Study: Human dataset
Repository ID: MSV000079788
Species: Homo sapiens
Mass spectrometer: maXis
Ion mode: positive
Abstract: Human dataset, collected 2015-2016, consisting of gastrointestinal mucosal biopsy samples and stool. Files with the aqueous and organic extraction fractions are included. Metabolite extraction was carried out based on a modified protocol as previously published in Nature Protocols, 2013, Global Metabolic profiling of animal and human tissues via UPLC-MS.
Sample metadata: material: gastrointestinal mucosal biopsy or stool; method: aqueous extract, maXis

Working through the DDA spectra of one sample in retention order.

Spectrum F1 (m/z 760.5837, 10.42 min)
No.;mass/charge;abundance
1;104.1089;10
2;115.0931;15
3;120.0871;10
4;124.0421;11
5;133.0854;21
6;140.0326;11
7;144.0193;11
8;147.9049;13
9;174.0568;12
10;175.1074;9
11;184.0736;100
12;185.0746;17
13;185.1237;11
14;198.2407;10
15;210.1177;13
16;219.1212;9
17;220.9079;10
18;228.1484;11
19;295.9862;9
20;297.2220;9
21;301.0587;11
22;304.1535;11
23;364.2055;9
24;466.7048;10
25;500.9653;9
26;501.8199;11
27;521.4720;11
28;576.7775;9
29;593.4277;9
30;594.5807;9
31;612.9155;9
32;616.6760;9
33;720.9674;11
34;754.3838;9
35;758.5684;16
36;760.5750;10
Lipid: PC 34:1 (C42H82NO8P, [M+H]+).
Assigned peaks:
- 140.0326: C6H6NO3+
- 219.1212: C10H19O5+
- 297.2220: C21H29O+
- 594.5807: C38H76NO3+ loss of C4H7O5P

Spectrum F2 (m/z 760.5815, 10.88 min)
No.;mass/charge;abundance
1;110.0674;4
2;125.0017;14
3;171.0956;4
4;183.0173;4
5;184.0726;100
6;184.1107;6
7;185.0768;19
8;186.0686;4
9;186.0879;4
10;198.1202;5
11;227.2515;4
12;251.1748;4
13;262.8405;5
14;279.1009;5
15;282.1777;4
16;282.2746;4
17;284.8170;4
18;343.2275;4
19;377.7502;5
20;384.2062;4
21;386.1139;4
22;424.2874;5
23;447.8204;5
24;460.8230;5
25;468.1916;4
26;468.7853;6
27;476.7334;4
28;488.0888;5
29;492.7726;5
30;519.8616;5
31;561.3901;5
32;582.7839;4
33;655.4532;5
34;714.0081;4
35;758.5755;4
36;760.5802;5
phosphatidylcholine; PC 34:1; C42H82NO8P; [M+H]+.
Assigned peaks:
- 184.0726: C5H15NO4P+
- 186.0879: C5H17NO4P+
- 251.1748: C12H28O3P+
- 343.2275: C22H31O3+
- 561.3901: C30H58O7P+ loss of C12H25NO

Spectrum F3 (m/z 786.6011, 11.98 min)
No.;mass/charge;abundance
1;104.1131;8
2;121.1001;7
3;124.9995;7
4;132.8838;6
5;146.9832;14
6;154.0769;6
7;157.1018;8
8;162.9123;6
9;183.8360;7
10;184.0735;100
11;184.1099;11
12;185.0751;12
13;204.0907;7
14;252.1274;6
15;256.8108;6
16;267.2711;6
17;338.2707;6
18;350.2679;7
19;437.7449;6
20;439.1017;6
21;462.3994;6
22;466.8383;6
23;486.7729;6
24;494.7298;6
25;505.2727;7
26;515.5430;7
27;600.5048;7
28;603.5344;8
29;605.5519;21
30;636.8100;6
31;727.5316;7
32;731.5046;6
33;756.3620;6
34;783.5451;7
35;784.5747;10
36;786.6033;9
The ion is C44H85NO8P+.
Assigned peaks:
- 121.1001: C9H13+
- 124.9995: C2H6O4P+
- 146.9832: C4H4O4P+
- 157.1018: C12H13+
- 184.0735: C5H15NO4P+
- 184.1099: C6H19NO3P+
- 338.2707: C20H36NO3+
- 350.2679: C21H36NO3+
- 600.5048: C35H71NO4P+ loss of C9H14O4
- 603.5344: C39H71O4+ loss of C5H14NO4P
- 786.6033: C44H85NO8P+ precursor

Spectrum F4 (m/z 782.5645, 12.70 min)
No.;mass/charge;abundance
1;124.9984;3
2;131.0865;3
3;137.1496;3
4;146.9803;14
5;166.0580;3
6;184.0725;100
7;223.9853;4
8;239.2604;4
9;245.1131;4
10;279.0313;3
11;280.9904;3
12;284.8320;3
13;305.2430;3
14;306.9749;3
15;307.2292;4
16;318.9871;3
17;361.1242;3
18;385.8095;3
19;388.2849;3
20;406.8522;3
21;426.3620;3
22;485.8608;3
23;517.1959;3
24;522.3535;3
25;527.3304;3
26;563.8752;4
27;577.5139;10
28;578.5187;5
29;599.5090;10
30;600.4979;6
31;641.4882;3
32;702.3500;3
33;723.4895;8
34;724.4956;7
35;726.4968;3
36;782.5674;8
The ion is C42H82NNaO8P+.
Assigned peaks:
- 146.9803: C2H5NaO4P+
- 599.5090: C34H73NaO4P+ loss of C8H9NO4
- 600.4979: C36H67NNaO4+ loss of C6H15O4P
- 723.4895: C39H73NaO8P+ loss of C3H9N
- 782.5674: C42H82NNaO8P+ precursor

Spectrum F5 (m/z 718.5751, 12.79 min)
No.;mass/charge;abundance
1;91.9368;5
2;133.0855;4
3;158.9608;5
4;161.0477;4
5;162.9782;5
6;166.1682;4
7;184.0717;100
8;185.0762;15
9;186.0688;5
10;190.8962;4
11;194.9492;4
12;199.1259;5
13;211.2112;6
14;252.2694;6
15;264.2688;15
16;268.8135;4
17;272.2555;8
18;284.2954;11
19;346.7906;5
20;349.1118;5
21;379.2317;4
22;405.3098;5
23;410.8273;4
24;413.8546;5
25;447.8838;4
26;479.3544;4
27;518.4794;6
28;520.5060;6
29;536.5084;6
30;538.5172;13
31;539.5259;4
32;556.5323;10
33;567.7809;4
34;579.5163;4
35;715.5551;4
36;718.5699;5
[M+H]+ of PC O-32:1, C40H80NO7P (rule-based lipid annotation). Sum composition; the individual chains are not resolved.
Assigned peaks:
- 162.9782: C4H4O5P+
- 184.0717: C5H15NO4P+
- 252.2694: C17H34N+
- 264.2688: C18H34N+
- 272.2555: C16H34NO2+
- 284.2954: C18H38NO+
- 405.3098: C22H46O4P+
- 520.5060: C34H66NO2+ loss of C6H15O5P
- 538.5172: C34H68NO3+ loss of C6H13O4P
- 718.5699: C40H81NO7P+ precursor

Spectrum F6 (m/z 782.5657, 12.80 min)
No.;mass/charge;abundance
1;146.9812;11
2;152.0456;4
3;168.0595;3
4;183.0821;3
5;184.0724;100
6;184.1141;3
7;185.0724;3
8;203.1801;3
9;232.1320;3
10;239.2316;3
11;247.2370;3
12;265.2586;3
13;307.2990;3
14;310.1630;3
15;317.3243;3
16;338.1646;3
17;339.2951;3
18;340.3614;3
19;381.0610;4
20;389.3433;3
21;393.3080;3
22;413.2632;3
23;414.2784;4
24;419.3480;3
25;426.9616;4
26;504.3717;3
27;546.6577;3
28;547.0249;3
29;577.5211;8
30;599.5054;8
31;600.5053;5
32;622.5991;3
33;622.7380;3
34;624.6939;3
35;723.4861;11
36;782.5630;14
The ion is C42H82NNaO8P+.
Assigned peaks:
- 146.9812: C2H5NaO4P+
- 599.5054: C39H67O4+ loss of C3H15NNaO4P
- 723.4861: C39H73NaO8P+ loss of C3H9N
- 782.5630: C42H82NNaO8P+ precursor
